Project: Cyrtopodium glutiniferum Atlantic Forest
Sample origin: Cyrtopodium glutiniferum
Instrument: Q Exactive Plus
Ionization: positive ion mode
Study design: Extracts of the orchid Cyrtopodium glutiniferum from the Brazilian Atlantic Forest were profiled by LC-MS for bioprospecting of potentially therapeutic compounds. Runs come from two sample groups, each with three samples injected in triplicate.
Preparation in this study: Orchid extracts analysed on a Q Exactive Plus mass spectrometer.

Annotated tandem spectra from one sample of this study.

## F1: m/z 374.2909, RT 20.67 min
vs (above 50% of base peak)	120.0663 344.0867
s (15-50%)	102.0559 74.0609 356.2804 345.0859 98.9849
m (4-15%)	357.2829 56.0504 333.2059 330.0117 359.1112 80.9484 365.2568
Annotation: Ion C20H40NO5+, likely [M+H]+ of C20H39NO5; structure open. Likely class: Carboxylic acids and derivatives.

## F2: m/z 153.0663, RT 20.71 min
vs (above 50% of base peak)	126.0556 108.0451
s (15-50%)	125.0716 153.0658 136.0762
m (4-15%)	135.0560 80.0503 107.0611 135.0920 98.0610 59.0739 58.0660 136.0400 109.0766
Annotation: Ion C7H9N2O2+, likely [M+H]+ of C7H8N2O2; structure open.

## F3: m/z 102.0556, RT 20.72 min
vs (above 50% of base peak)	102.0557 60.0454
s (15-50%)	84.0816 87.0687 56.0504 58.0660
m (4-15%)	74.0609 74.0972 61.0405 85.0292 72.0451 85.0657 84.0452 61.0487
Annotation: Fragment formulas: 60.0454 C2H6NO+, 58.0660 C3H8N+, 56.0504 C3H6N+. The ion is C4H8NO2+.

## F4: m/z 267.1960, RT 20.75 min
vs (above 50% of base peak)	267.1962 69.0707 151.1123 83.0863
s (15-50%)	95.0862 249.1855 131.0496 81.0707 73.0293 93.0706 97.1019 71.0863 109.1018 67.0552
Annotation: The ion is C16H27O3+.

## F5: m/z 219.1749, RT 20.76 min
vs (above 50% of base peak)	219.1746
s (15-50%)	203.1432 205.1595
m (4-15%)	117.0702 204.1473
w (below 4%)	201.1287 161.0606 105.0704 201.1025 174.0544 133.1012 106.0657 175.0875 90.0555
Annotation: Fragments: 205.1595 C14H21O+, 203.1432 C14H19O+, 117.0702 C9H9+. The ion is C15H23O+.
Ranked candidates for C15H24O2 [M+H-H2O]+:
  3,5-Di-tert-butyl-4-hydroxybenzyl alcohol, CC(C)(C)c1cc(CO)cc(C(C)(C)C)c1O: 0.07
  2,6-di-tert-butyl-4-methoxyphenol, COc1cc(C(C)(C)C)c(O)c(C(C)(C)C)c1: 0.04
  other: 0.89

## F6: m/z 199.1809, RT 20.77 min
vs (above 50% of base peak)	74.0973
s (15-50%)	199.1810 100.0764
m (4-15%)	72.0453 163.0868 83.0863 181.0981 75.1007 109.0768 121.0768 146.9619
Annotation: Fragments: 100.0764 C5H10NO+, 74.0973 C4H12N+, 72.0453 C3H6NO+. Ion C11H23N2O+, likely [M+H]+ of C11H22N2O; structure open. Likely class: Organic carbonic acids and derivatives.
Ranked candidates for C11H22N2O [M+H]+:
  3-cyclohexyl-1,1-diethylurea, CCN(CC)C(=O)NC1CCCCC1: 0.17
  3-(cyclopentylmethyl)-1,1-diethylurea, CCN(CC)C(=O)NCC1CCCC1: 0.05
  other: 0.78

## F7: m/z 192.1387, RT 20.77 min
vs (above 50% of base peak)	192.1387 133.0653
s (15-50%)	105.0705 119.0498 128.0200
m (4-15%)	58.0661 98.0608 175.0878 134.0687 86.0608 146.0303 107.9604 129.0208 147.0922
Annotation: The ion is C12H18NO+.

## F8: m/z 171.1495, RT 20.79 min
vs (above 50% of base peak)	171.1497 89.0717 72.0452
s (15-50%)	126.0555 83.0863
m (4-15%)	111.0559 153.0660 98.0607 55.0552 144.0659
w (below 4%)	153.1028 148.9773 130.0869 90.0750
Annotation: Ion C9H19N2O+, likely [M+H]+ of C9H18N2O; structure open.
Ranked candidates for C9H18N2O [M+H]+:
  3-Cyclohexyl-1,1-dimethylurea, CN(C)C(=O)NC1CCCCC1: 0.20
  other: 0.80

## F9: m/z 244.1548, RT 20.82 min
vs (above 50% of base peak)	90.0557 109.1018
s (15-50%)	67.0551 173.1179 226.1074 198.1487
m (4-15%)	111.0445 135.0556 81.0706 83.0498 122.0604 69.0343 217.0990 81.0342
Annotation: Fragments: 109.1018 C8H13+, 90.0557 C3H8NO2+, 67.0551 C5H7+. The ion is C12H22NO4+. Likely class: Carboxylic acids and derivatives.

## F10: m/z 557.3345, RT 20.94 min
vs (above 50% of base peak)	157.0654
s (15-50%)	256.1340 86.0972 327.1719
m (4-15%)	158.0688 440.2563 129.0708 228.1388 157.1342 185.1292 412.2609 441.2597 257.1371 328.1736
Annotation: Ion C30H45N4O6+, likely [M+H]+ of C30H44N4O6; structure open. Likely class: Carboxylic acids and derivatives.
Ranked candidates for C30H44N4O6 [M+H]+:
  Turnagainolide B, CCC(C)C1NC(=O)C(C)NC(=O)C(C(C)C)NC(=O)CC(C=Cc2ccccc2)OC(=O)C(C(C)C)NC1=O: 0.30
  CCC(C)C(NC(=O)C(C)NC(=O)C(NC(=O)C=CC=Cc1ccccc1)C(C)C)C(=O)NC(C(=O)O)C(C)C (in silico): 0.08
  other: 0.62

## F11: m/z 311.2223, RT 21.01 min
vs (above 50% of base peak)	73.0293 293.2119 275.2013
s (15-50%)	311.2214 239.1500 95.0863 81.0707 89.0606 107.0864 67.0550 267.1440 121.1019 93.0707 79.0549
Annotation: Fragment formulas: 293.2119 C18H29O3+, 275.2013 C18H27O2+, 95.0863 C7H11+, 73.0293 C3H5O2+. The ion is C18H31O4+.

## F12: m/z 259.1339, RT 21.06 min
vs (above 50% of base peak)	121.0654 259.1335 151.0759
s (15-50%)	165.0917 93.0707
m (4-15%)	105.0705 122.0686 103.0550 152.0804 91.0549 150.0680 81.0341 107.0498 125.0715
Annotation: Ion C16H19O3+, likely [M+H]+ of C16H18O3; structure open. Likely class: Stilbenes.
